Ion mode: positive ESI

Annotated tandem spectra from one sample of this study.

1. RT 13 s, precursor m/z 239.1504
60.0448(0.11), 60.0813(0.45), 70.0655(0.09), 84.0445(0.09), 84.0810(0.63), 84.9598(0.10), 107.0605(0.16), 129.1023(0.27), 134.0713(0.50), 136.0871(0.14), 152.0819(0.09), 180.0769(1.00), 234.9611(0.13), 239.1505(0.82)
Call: The ion is C11H19N4O2+.
Annotated peaks: 60.0448 = C2H6NO+; 60.0813 = C3H10N+; 70.0655 = C4H8N+; 84.0445 = C4H6NO+; 84.0810 = C5H10N+; 107.0605 = C6H7N2+; 129.1023 = C6H13N2O+; 134.0713 = C7H8N3+; 136.0871 = C7H10N3+; 152.0819 = C7H10N3O+; 180.0769 = C8H10N3O2+; 239.1505 = C11H19N4O2+ precursor

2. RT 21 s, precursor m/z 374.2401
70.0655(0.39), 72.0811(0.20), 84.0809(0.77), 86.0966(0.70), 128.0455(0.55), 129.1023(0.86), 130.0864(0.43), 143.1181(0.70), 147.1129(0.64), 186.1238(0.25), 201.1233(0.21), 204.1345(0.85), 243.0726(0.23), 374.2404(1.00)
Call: Likely formula C16H31N5O5 ([M+H]+, ion C16H32N5O5+).
Annotated peaks: 70.0655 = C4H8N+; 72.0811 = C4H10N+; 84.0809 = C5H10N+; 86.0966 = C5H12N+; 128.0455 = C4H6N3O2+; 129.1023 = C6H13N2O+; 130.0864 = C6H12NO2+; 143.1181 = C7H15N2O+; 147.1129 = C6H15N2O2+; 186.1238 = C8H16N3O2+; 201.1233 = C9H17N2O3+; 204.1345 = C8H18N3O3+; 374.2404 = C16H32N5O5+ precursor
Ranked candidates for C16H31N5O5 [M+H]+: 0.19 CC(C)CC(NC(=O)CN)C(=O)NCC(=O)NC(CCCCN)C(=O)O (in silico); 0.81 not listed

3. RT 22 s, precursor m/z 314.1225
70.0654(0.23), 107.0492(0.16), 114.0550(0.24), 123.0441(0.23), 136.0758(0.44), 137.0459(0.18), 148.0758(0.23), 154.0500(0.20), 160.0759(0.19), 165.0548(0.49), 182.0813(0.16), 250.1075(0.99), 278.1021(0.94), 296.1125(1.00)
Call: Likely formula C14H19NO7 ([M+H]+, ion C14H20NO7+). Likely class: Carboxylic acids and derivatives.
Annotated peaks: 70.0654 = C4H8N+; 107.0492 = C7H7O+; 114.0550 = C5H8NO2+; 123.0441 = C7H7O2+; 136.0758 = C8H10NO+; 148.0758 = C9H10NO+; 154.0500 = C7H8NO3+; 160.0759 = C10H10NO+; 165.0548 = C9H9O3+; 182.0813 = C9H12NO3+; 250.1075 = C13H16NO4+; 278.1021 = C14H16NO5+; 296.1125 = C14H18NO6+
Ranked candidates for C14H19NO7 [M+H]+: 0.13 O=C(O)C(Cc1ccc(O)cc1)NCC1(O)OCC(O)C1O (in silico); 0.06 O=C(O)C(Cc1ccc(O)cc1)NCC(=O)C(O)C(O)CO (in silico); 0.81 not listed

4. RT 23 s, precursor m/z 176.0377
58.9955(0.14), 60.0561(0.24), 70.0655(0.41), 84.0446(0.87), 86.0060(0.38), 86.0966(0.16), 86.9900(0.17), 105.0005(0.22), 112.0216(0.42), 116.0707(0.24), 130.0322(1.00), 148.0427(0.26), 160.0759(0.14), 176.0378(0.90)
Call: The ion is C6H10NO3S+. Likely class: Carboxylic acids and derivatives.
Annotated peaks: 58.9955 = C2H3S+; 70.0655 = C4H8N+; 84.0446 = C4H6NO+; 86.0060 = C3H4NS+; 86.9900 = C3H3OS+; 105.0005 = C3H5O2S+; 112.0216 = C5H6NS+; 116.0707 = C5H10NO2+; 130.0322 = C5H8NOS+; 148.0427 = C5H10NO2S+; 176.0378 = C6H10NO3S+ precursor
Ranked candidates: 0.13 2-acetyl-1,3-thiazolidine-4-carboxylic acid, CC(=O)C1NC(C(=O)O)CS1 as [M+H]+; 0.03 Lactoylcysteine, CC(O)C(=O)NC(CS)C(=O)O as [M+H-H2O]+; 0.84 not listed

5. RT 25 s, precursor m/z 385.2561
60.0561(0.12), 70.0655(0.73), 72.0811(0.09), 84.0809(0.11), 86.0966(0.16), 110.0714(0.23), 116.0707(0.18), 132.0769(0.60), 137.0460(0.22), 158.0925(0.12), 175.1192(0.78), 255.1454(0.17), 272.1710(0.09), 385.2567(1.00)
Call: Likely formula C17H32N6O4 ([M+H]+, ion C17H33N6O4+).
Annotated peaks: 70.0655 = C4H8N+; 72.0811 = C4H10N+; 84.0809 = C5H10N+; 86.0966 = C5H12N+; 110.0714 = C5H8N3+; 116.0707 = C5H10NO2+; 132.0769 = C4H10N3O2+; 137.0460 = C5H5N4O+; 158.0925 = C6H12N3O2+; 175.1192 = C6H15N4O2+; 255.1454 = C11H19N4O3+; 272.1710 = C11H22N5O3+; 385.2567 = C17H33N6O4+ precursor
Ranked candidates for C17H32N6O4 [M+H]+: 0.46 leucylprolylarginine, CC(C)CC(N)C(=O)N1CCCC1C(=O)NC(CCCN=C(N)N)C(=O)O; 0.10 Ile-Pro-Arg, CCC(C)C(N)C(=O)N1CCCC1C(=O)NC(CCCN=C(N)N)C(=O)O; 0.44 not listed

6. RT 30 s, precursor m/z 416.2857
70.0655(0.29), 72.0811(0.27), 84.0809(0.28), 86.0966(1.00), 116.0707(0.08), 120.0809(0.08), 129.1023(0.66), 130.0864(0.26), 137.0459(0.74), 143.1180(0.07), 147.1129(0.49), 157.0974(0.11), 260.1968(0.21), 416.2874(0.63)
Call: Likely formula C19H37N5O5 ([M+H]+, ion C19H38N5O5+). Likely class: Polypeptides.
Annotated peaks: 70.0655 = C4H8N+; 72.0811 = C4H10N+; 84.0809 = C5H10N+; 86.0966 = C5H12N+; 116.0707 = C5H10NO2+; 120.0809 = C8H10N+; 129.1023 = C6H13N2O+; 130.0864 = C6H12NO2+; 137.0459 = C5H5N4O+; 143.1180 = C7H15N2O+; 147.1129 = C6H15N2O2+; 157.0974 = C7H13N2O2+; 260.1968 = C12H26N3O3+; 416.2874 = C19H38N5O5+ precursor

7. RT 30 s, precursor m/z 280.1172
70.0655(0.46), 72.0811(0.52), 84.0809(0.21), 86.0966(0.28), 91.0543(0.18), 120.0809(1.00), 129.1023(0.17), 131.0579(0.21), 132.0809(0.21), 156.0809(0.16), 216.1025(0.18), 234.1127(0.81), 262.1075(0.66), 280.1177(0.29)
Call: The ion is C14H18NO5+. Likely class: Carboxylic acids and derivatives.
Annotated peaks: 70.0655 = C4H8N+; 72.0811 = C4H10N+; 84.0809 = C5H10N+; 86.0966 = C5H12N+; 91.0543 = C7H7+; 120.0809 = C8H10N+; 132.0809 = C9H10N+; 156.0809 = C11H10N+; 216.1025 = C13H14NO2+; 234.1127 = C13H16NO3+; 262.1075 = C14H16NO4+; 280.1177 = C14H18NO5+ precursor

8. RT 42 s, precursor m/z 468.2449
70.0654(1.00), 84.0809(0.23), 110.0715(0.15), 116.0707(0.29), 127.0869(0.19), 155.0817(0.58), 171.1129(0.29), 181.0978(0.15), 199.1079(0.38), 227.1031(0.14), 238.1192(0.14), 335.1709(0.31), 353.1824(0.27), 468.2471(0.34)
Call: Likely formula C21H33N5O7 ([M+H]+, ion C21H34N5O7+). Likely class: Polypeptides.
Annotated peaks: 70.0654 = C4H8N+; 84.0809 = C5H10N+; 110.0715 = C5H8N3+; 116.0707 = C5H10NO2+; 127.0869 = C6H11N2O+; 155.0817 = C7H11N2O2+; 171.1129 = C8H15N2O2+; 181.0978 = C9H13N2O2+; 199.1079 = C9H15N2O3+; 227.1031 = C10H15N2O4+; 238.1192 = C11H16N3O3+; 335.1709 = C16H23N4O4+; 353.1824 = C16H25N4O5+; 468.2471 = C21H34N5O7+ precursor
Ranked candidates for C21H33N5O7 [M+H]+: 0.19 CC(O)C(NC(=O)C1CCCN1C(=O)CNC(=O)C1CCCN1)C(=O)N1CCCC1C(=O)O (in silico); 0.81 not listed

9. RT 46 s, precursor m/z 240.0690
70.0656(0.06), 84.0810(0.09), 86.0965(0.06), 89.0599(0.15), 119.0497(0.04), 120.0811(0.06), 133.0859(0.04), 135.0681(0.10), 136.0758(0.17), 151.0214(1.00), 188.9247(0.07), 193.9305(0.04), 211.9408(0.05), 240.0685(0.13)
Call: Likely formula C11H13NO3S ([M+H]+, ion C11H14NO3S+). Likely class: Carboxylic acids and derivatives.
Annotated peaks: 70.0656 = C4H8N+; 84.0810 = C5H10N+; 119.0497 = C8H7O+; 120.0811 = C8H10N+; 136.0758 = C8H10NO+; 151.0214 = C8H7OS+; 240.0685 = C11H14NO3S+ precursor
Ranked candidates for C11H13NO3S [M+H]+: 0.17 O=C(O)C1CSC(Cc2ccc(O)cc2)N1 (in silico); 0.83 not listed

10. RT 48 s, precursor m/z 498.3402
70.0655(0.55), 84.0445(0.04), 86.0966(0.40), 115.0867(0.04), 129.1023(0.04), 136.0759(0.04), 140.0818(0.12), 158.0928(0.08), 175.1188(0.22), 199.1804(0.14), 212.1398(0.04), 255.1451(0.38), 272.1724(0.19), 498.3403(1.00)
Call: Likely formula C23H43N7O5 ([M+H]+, ion C23H44N7O5+). Likely class: Polypeptides.
Annotated peaks: 70.0655 = C4H8N+; 84.0445 = C4H6NO+; 86.0966 = C5H12N+; 115.0867 = C5H11N2O+; 129.1023 = C6H13N2O+; 136.0759 = C8H10NO+; 140.0818 = C6H10N3O+; 158.0928 = C6H12N3O2+; 175.1188 = C6H15N4O2+; 199.1804 = C11H23N2O+; 212.1398 = C10H18N3O2+; 255.1451 = C11H19N4O3+; 272.1724 = C11H22N5O3+; 498.3403 = C23H44N7O5+ precursor
Ranked candidates for C23H43N7O5 [M+H]+: 0.06 CCC(C)C(N)C(=O)NC(C(=O)N1CCCC1C(=O)NC(CCCNC(=N)N)C(=O)O)C(C)CC (in silico); 0.04 CCC(C)C(NC(=O)C(N)CC(C)C)C(=O)N1CCCC1C(=O)NC(CCCNC(=N)N)C(=O)O (in silico); 0.04 CCC(C)C(N)C(=O)NC(CC(C)C)C(=O)N1CCCC1C(=O)NC(CCCNC(=N)N)C(=O)O (in silico); 0.86 not listed

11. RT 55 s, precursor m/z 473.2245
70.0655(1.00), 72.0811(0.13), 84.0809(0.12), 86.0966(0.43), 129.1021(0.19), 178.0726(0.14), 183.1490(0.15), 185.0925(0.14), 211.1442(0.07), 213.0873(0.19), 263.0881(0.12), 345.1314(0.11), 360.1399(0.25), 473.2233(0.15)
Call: Likely formula C20H32N4O9 ([M+H]+, ion C20H33N4O9+). Likely class: Polypeptides.
Annotated peaks: 70.0655 = C4H8N+; 72.0811 = C4H10N+; 84.0809 = C5H10N+; 86.0966 = C5H12N+; 129.1021 = C6H13N2O+; 183.1490 = C10H19N2O+; 185.0925 = C8H13N2O3+; 211.1442 = C11H19N2O2+; 213.0873 = C9H13N2O4+; 263.0881 = C9H15N2O7+; 345.1314 = C17H19N3O5+•; 360.1399 = C14H22N3O8+; 473.2233 = C20H33N4O9+ precursor
Ranked candidates for C20H32N4O9 [M+H]+: 0.09 CCC(C)C(N)C(=O)N1CCCC1C(=O)NC(CC(=O)O)C(=O)NC(CCC(=O)O)C(=O)O (in silico); 0.08 CC(C)CC(N)C(=O)N1CCCC1C(=O)NC(CC(=O)O)C(=O)NC(CCC(=O)O)C(=O)O (in silico); 0.83 not listed

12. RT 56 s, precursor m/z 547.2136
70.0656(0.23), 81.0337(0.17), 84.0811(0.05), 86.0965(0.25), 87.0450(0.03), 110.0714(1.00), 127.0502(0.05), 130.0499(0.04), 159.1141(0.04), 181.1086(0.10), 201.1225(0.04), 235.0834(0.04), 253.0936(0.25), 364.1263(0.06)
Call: Likely formula C24H30N6O9 ([M+H]+, ion C24H31N6O9+).
Annotated peaks: 70.0656 = C4H8N+; 81.0337 = C5H5O+; 84.0811 = C5H10N+; 86.0965 = C5H12N+; 110.0714 = C5H8N3+; 127.0502 = C5H7N2O2+; 181.1086 = C8H13N4O+; 253.0936 = C10H13N4O4+; 364.1263 = C15H18N5O6+
Ranked candidates for C24H30N6O9 [M+H]+: 0.20 NC(Cc1cnc[nH]1)C(=O)NC(CC(=O)O)C(=O)NC(CCC(=O)O)C(=O)NC(Cc1ccccc1)C(=O)O (in silico); 0.80 not listed

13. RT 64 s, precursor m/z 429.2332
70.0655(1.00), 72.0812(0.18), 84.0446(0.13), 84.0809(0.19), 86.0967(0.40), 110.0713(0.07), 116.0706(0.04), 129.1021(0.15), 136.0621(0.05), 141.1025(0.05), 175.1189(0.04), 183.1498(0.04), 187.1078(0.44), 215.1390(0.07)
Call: Likely formula C19H32N4O7 ([M+H]+, ion C19H33N4O7+).
Annotated peaks: 70.0655 = C4H8N+; 72.0812 = C4H10N+; 84.0446 = C4H6NO+; 84.0809 = C5H10N+; 86.0967 = C5H12N+; 110.0713 = C5H8N3+; 116.0706 = C5H10NO2+; 129.1021 = C6H13N2O+; 141.1025 = C7H13N2O+; 175.1189 = C6H15N4O2+; 183.1498 = C10H19N2O+; 187.1078 = C8H15N2O3+; 215.1390 = C10H19N2O3+

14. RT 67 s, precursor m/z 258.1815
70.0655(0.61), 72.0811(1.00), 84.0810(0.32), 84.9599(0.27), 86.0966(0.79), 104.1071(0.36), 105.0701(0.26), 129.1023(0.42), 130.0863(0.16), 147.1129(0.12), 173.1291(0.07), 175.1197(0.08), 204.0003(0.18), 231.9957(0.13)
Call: The ion is C12H24N3O3+. This ion alone may not settle the call.
Annotated peaks: 70.0655 = C4H8N+; 72.0811 = C4H10N+; 84.0810 = C5H10N+; 86.0966 = C5H12N+; 104.1071 = C5H14NO+; 105.0701 = C8H9+; 129.1023 = C6H13N2O+; 130.0863 = C6H12NO2+; 147.1129 = C6H15N2O2+; 173.1291 = C8H17N2O2+

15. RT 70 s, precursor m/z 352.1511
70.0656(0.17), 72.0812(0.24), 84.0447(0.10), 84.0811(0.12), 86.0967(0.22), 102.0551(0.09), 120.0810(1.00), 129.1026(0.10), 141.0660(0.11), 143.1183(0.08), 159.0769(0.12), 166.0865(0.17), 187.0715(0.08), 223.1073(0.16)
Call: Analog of Glu-Val-Phe (CC(C)C(NC(=O)C(N)CCC(=O)O)C(=O)NC(Cc1ccccc1)C(=O)O); mass difference -42.0470, -C3H6. Formula C16H21N3O6, [M+H]+. The link is tentative.
Annotated peaks: 70.0656 = C4H8N+; 72.0812 = C4H10N+; 84.0447 = C4H6NO+; 84.0811 = C5H10N+; 86.0967 = C5H12N+; 102.0551 = C4H8NO2+; 120.0810 = C8H10N+; 129.1026 = C6H13N2O+; 141.0660 = C6H9N2O2+; 143.1183 = C7H15N2O+; 159.0769 = C6H11N2O3+; 166.0865 = C9H12NO2+; 187.0715 = C7H11N2O4+; 223.1073 = C11H15N2O3+

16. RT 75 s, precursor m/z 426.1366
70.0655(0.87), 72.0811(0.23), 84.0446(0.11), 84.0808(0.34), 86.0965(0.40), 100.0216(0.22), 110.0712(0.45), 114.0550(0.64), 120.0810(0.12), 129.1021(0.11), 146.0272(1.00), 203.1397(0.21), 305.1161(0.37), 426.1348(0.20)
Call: Likely formula C15H27N3O7S2 ([M+H]+, ion C15H28N3O7S2+).
Annotated peaks: 70.0655 = C4H8N+; 72.0811 = C4H10N+; 84.0446 = C4H6NO+; 84.0808 = C5H10N+; 86.0965 = C5H12N+; 100.0216 = C4H6NS+; 110.0712 = C5H8N3+; 114.0550 = C5H8NO2+; 120.0810 = C8H10N+; 129.1021 = C6H13N2O+; 146.0272 = C5H8NO2S+; 203.1397 = C9H19N2O3+; 305.1161 = C12H21N2O5S+; 426.1348 = C15H28N3O7S2+ precursor
Ranked candidates for C15H27N3O7S2 [M+H]+: 0.11 CC(C)CC(NC(=O)C(C)NC(CSSCC(N)C(=O)O)C(=O)O)C(=O)O (in silico); 0.03 CCC(C)C(NC(=O)C(C)NC(CSSCC(N)C(=O)O)C(=O)O)C(=O)O (in silico); 0.86 not listed

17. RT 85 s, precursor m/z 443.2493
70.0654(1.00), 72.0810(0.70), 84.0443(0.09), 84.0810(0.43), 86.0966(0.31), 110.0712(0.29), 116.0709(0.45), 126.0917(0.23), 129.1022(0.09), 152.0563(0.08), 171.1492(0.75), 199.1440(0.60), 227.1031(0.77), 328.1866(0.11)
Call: Likely formula C20H34N4O7 ([M+H]+, ion C20H35N4O7+). Likely class: Carboxylic acids and derivatives.
Annotated peaks: 70.0654 = C4H8N+; 72.0810 = C4H10N+; 84.0443 = C4H6NO+; 84.0810 = C5H10N+; 86.0966 = C5H12N+; 110.0712 = C5H8N3+; 116.0709 = C5H10NO2+; 126.0917 = C7H12NO+; 129.1022 = C6H13N2O+; 152.0563 = C4H10NO5+; 171.1492 = C9H19N2O+; 199.1440 = C10H19N2O2+; 227.1031 = C10H15N2O4+; 328.1866 = C15H26N3O5+
Ranked candidates for C20H34N4O7 [M+H]+: 0.18 CC(C)C(N)C(=O)NC(C(=O)NC(CCC(=O)O)C(=O)N1CCCC1C(=O)O)C(C)C (in silico); 0.82 not listed

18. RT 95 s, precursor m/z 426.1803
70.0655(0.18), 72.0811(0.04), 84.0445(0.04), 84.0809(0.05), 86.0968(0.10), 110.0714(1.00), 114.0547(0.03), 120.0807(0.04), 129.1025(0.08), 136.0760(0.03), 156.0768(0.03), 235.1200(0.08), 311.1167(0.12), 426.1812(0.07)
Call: Likely formula C18H27N5O5S ([M+H]+, ion C18H28N5O5S+).
Annotated peaks: 70.0655 = C4H8N+; 72.0811 = C4H10N+; 84.0445 = C4H6NO+; 84.0809 = C5H10N+; 86.0968 = C5H12N+; 110.0714 = C5H8N3+; 129.1025 = C6H13N2O+; 235.1200 = C11H15N4O2+; 311.1167 = C13H19N4O3S+; 426.1812 = C18H28N5O5S+ precursor
Ranked candidates for C18H27N5O5S [M+H]+: 0.22 CSCCC(NC(C)=O)C(=O)NC(Cc1cnc[nH]1)C(=O)N1CCCC1C(=O)O (in silico); 0.78 not listed

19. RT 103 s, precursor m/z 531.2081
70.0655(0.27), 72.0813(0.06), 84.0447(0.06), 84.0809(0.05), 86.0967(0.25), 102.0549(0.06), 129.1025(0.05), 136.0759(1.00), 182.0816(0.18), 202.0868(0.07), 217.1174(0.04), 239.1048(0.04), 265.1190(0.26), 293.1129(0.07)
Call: Likely formula C25H30N4O9 ([M+H]+, ion C25H31N4O9+). Likely class: Polypeptides.
Annotated peaks: 70.0655 = C4H8N+; 72.0813 = C4H10N+; 84.0447 = C4H6NO+; 84.0809 = C5H10N+; 86.0967 = C5H12N+; 102.0549 = C4H8NO2+; 129.1025 = C6H13N2O+; 136.0759 = C8H10NO+; 182.0816 = C9H12NO3+; 202.0868 = C12H12NO2+; 265.1190 = C13H17N2O4+; 293.1129 = C14H17N2O5+
Ranked candidates for C25H30N4O9 [M+H]+: 0.22 NC(Cc1ccc(O)cc1)C(=O)NC(CCC(=O)O)C(=O)NCC(=O)NC(Cc1ccc(O)cc1)C(=O)O (in silico); 0.78 not listed

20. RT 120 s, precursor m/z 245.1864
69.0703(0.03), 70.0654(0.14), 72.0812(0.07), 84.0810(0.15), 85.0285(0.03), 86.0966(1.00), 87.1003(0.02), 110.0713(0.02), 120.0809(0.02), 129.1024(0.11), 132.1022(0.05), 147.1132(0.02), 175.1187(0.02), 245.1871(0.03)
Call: Formula C12H24N2O3, ion [M+H]+. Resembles H-Leu-Ile-OH (CCC(C)C(NC(=O)C(N)CC(C)C)C(=O)O) but not peak for peak; possibly an isomer. The spectrum does not separate it from Leucylleucine (CC(C)CC(N)C(=O)NC(CC(C)C)C(=O)O). Compound class: Organic acids and derivatives / Carboxylic acids and derivatives.
Annotated peaks: 69.0703 = C5H9+; 70.0654 = C4H8N+; 72.0812 = C4H10N+; 84.0810 = C5H10N+; 86.0966 = C5H12N+; 120.0809 = C8H10N+; 129.1024 = C6H13N2O+; 132.1022 = C6H14NO2+; 245.1871 = C12H25N2O3+ precursor

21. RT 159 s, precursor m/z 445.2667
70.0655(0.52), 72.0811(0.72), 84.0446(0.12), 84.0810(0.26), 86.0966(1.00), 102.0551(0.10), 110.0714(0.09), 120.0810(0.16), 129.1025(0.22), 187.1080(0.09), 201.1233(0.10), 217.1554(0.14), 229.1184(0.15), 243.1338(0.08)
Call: Likely formula C20H36N4O7 ([M+H]+, ion C20H37N4O7+).
Annotated peaks: 70.0655 = C4H8N+; 72.0811 = C4H10N+; 84.0446 = C4H6NO+; 84.0810 = C5H10N+; 86.0966 = C5H12N+; 102.0551 = C4H8NO2+; 110.0714 = C5H8N3+; 120.0810 = C8H10N+; 129.1025 = C6H13N2O+; 187.1080 = C8H15N2O3+; 201.1233 = C9H17N2O3+; 217.1554 = C10H21N2O3+; 229.1184 = C10H17N2O4+; 243.1338 = C11H19N2O4+
Ranked candidates for C20H36N4O7 [M+H]+: 0.10 CCC(C)C(NC(=O)C(C)NC(=O)C(CCC(=O)O)NC(=O)C(N)CC(C)C)C(=O)O (in silico); 0.90 not listed

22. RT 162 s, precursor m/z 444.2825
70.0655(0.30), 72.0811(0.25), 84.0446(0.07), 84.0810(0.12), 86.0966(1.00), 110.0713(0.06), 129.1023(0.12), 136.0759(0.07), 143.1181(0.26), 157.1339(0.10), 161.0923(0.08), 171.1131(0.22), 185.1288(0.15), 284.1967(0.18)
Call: Likely formula C20H37N5O6 ([M+H]+, ion C20H38N5O6+).
Annotated peaks: 70.0655 = C4H8N+; 72.0811 = C4H10N+; 84.0446 = C4H6NO+; 84.0810 = C5H10N+; 86.0966 = C5H12N+; 110.0713 = C5H8N3+; 129.1023 = C6H13N2O+; 136.0759 = C8H10NO+; 143.1181 = C7H15N2O+; 157.1339 = C8H17N2O+; 161.0923 = C6H13N2O3+; 171.1131 = C8H15N2O2+; 185.1288 = C9H17N2O2+; 284.1967 = C14H26N3O3+

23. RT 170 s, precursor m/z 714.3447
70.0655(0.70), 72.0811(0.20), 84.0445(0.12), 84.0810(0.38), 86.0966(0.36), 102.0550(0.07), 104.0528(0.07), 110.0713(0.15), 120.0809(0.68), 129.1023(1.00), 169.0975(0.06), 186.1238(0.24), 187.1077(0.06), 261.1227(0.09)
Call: The ion is C34H48N7O10+. Likely class: Polypeptides.
Annotated peaks: 70.0655 = C4H8N+; 72.0811 = C4H10N+; 84.0445 = C4H6NO+; 84.0810 = C5H10N+; 86.0966 = C5H12N+; 102.0550 = C4H8NO2+; 110.0713 = C5H8N3+; 120.0809 = C8H10N+; 129.1023 = C6H13N2O+; 169.0975 = C8H13N2O2+; 186.1238 = C8H16N3O2+; 187.1077 = C8H15N2O3+

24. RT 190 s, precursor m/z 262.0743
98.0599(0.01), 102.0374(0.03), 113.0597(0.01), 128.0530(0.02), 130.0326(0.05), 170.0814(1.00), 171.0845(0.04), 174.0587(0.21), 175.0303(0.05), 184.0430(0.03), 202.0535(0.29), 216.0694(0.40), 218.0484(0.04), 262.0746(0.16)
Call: Ion formula probably C10H16NO5S+. Likely class: Carboxylic acids and derivatives.
Annotated peaks: 130.0326 = C5H8NOS+; 170.0814 = C8H12NO3+; 174.0587 = C7H12NO2S+; 202.0535 = C8H12NO3S+; 216.0694 = C9H14NO3S+; 218.0484 = C8H12NO4S+; 262.0746 = C10H16NO5S+ precursor

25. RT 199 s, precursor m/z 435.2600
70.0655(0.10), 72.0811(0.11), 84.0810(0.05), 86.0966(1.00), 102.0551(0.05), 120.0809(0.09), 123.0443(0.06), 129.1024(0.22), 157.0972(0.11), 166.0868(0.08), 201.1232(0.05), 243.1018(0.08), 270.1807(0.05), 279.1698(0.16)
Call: Likely formula C22H34N4O5 ([M+H]+, ion C22H35N4O5+). Likely class: Polypeptides.
Annotated peaks: 70.0655 = C4H8N+; 72.0811 = C4H10N+; 84.0810 = C5H10N+; 86.0966 = C5H12N+; 102.0551 = C4H8NO2+; 120.0809 = C8H10N+; 123.0443 = C7H7O2+; 129.1024 = C6H13N2O+; 157.0972 = C7H13N2O2+; 166.0868 = C9H12NO2+; 201.1232 = C9H17N2O3+; 243.1018 = C15H15O3+; 270.1807 = C13H24N3O3+; 279.1698 = C15H23N2O3+
Ranked candidates for C22H34N4O5 [M+H]+: 0.14 CC(C)CC(NC(=O)CNC(=O)C(N)C(C)C)C(=O)NC(Cc1ccccc1)C(=O)O (in silico); 0.86 not listed

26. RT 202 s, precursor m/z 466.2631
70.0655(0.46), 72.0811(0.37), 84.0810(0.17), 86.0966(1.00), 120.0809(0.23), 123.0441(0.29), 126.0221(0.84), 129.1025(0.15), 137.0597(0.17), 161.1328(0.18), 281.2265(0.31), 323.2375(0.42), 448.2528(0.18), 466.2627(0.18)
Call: The ion is C25H40NO5S+. Likely class: Steroids and steroid derivatives.
Annotated peaks: 70.0655 = C4H8N+; 72.0811 = C4H10N+; 84.0810 = C5H10N+; 86.0966 = C5H12N+; 120.0809 = C8H10N+; 123.0441 = C7H7O2+; 126.0221 = C2H8NO3S+; 137.0597 = C8H9O2+; 161.1328 = C12H17+; 281.2265 = C21H29+; 323.2375 = C23H31O+; 448.2528 = C25H38NO4S+; 466.2627 = C25H40NO5S+ precursor

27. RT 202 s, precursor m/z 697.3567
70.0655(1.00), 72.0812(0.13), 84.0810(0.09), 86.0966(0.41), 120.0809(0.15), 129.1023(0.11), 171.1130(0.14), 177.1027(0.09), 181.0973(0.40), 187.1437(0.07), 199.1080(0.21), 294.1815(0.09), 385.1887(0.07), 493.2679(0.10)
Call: Likely formula C35H48N6O9 ([M+H]+, ion C35H49N6O9+). Likely class: Carboxylic acids and derivatives.
Annotated peaks: 70.0655 = C4H8N+; 72.0812 = C4H10N+; 84.0810 = C5H10N+; 86.0966 = C5H12N+; 120.0809 = C8H10N+; 129.1023 = C6H13N2O+; 171.1130 = C8H15N2O2+; 177.1027 = C10H13N2O+; 181.0973 = C9H13N2O2+; 187.1437 = C9H19N2O2+; 199.1080 = C9H15N2O3+; 294.1815 = C15H24N3O3+
Ranked candidates for C35H48N6O9 [M+H]+: 0.19 CCC(C)C(NC(=O)C(NC(=O)C1CCCN1C(=O)C(Cc1ccccc1)NC(=O)CN)C(C)O)C(=O)NC(Cc1ccc(O)cc1)C(=O)O (in silico); 0.81 not listed

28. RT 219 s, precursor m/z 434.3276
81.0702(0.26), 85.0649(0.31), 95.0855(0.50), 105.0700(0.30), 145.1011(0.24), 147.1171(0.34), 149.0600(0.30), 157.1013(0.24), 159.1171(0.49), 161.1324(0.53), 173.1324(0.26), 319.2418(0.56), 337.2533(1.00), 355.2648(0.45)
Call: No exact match. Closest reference: Thr-bMCA, CC(O)C(NC(=O)CCC(C)C1CCC2C3C(O)C(O)C4CC(O)CCC4(C)C3CCC12C)C(=O)O ([M+H-H2O]+ 492.3320), shifted by -58.0055 (-C2H2O2). That gives C26H44NO4+. Treat the relationship as a lead only.
Annotated peaks: 81.0702 = C6H9+; 85.0649 = C5H9O+; 95.0855 = C7H11+; 105.0700 = C8H9+; 145.1011 = C11H13+; 147.1171 = C11H15+; 157.1013 = C12H13+; 159.1171 = C12H15+; 161.1324 = C12H17+; 173.1324 = C13H17+; 319.2418 = C24H31+; 337.2533 = C24H33O+; 355.2648 = C24H35O2+

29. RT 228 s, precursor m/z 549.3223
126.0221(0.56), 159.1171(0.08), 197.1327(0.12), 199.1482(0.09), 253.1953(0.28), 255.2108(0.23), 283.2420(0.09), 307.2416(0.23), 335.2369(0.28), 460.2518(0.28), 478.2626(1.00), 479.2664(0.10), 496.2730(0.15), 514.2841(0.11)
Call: Likely formula C26H45NO8S ([M+NH4]+, ion C26H49N2O8S+). Likely class: Steroids and steroid derivatives.
Annotated peaks: 126.0221 = C2H8NO3S+; 159.1171 = C12H15+; 197.1327 = C15H17+; 199.1482 = C15H19+; 253.1953 = C19H25+; 255.2108 = C19H27+; 283.2420 = C21H31+; 460.2518 = C26H38NO4S+; 478.2626 = C26H40NO5S+; 496.2730 = C26H42NO6S+; 514.2841 = C26H44NO7S+
Ranked candidates for C26H45NO8S [M+NH4]+: 0.27 CC(CC(O)C(=O)NCCS(=O)(=O)O)C1CCC2C3C(O)CC4CC(O)CCC4(C)C3CC(O)C12C; 0.06 CC(CC(O)C(=O)NCCS(=O)(=O)O)C1CC(O)C2C3C(O)CC4CC(O)CCC4(C)C3CCC12C; 0.67 not listed

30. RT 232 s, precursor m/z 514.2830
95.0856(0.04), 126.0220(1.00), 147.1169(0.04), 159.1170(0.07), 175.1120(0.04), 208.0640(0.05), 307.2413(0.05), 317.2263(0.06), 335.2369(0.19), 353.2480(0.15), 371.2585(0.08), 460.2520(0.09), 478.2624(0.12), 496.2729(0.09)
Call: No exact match. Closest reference: taurohyocholic acid, CC(CCC(=O)NCCS(=O)(=O)O)C1CCC2C3C(O)C(O)C4CC(O)CCC4(C)C3CCC12C ([M+H-H2O]+ 498.2884), shifted by +15.9949 (+O). Ion formula C26H44NO7S+. Reads as an extra oxygen (hydroxylated or oxidized form). The formula is firmer than the structure.
Annotated peaks: 95.0856 = C7H11+; 126.0220 = C2H8NO3S+; 147.1169 = C11H15+; 159.1170 = C12H15+; 175.1120 = C12H15O+; 208.0640 = C7H14NO4S+; 335.2369 = C24H31O+; 353.2480 = C24H33O2+; 371.2585 = C24H35O3+; 478.2624 = C26H40NO5S+; 496.2729 = C26H42NO6S+

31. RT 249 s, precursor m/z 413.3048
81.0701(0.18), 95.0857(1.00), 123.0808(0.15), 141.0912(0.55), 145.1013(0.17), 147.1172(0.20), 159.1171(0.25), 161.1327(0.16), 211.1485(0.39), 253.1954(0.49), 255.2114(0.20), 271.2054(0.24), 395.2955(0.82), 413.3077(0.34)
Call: Level 3: related to the [M+H-H2O]+ ion of 9-acetyl-17-hydroxy-10,14-dimethyl-20-oxahexacyclo[11.9.0.0<2,10>.0<4,9>.0<14, 19>.0<19,21>]docosane, CC(=O)C12CCCCC1CC1C3CC4OC45CC(O)CCC5(C)C3CCC12C, with +C2H4O (+44.0262 Da). That gives C27H41O3+. The scaffold is a hypothesis.
Annotated peaks: 81.0701 = C6H9+; 95.0857 = C7H11+; 123.0808 = C8H11O+; 145.1013 = C11H13+; 147.1172 = C11H15+; 159.1171 = C12H15+; 161.1327 = C12H17+; 211.1485 = C16H19+; 271.2054 = C19H27O+; 395.2955 = C27H39O2+; 413.3077 = C27H41O3+ precursor

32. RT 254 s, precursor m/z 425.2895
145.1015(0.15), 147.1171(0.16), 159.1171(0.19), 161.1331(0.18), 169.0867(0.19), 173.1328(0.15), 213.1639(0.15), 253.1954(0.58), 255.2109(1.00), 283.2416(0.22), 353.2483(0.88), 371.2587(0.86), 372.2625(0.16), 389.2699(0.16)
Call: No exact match. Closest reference: Varanic acid, CC(CCC(O)C(C)C(=O)O)C1CCC2C3C(O)CC4CC(O)CCC4(C)C3CC(O)C12C ([M+H]+ 467.3367), shifted by -42.0470 (-C3H6). So [M+H]+ of C24H40O6. The scaffold is a hypothesis.
Annotated peaks: 145.1015 = C11H13+; 147.1171 = C11H15+; 159.1171 = C12H15+; 161.1331 = C12H17+; 173.1328 = C13H17+; 213.1639 = C16H21+; 353.2483 = C24H33O2+; 371.2587 = C24H35O3+; 389.2699 = C24H37O4+

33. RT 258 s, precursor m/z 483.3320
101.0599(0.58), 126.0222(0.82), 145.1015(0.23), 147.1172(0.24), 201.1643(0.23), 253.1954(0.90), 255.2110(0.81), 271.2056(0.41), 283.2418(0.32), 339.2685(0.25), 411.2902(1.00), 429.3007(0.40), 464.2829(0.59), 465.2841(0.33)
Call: Likely formula C27H46O7 ([M+H]+, ion C27H47O7+). Likely class: Steroids and steroid derivatives.
Annotated peaks: 101.0599 = C5H9O2+; 145.1015 = C11H13+; 147.1172 = C11H15+; 201.1643 = C15H21+; 253.1954 = C19H25+; 255.2110 = C19H27+; 339.2685 = C24H35O+; 411.2902 = C27H39O3+; 429.3007 = C27H41O4+
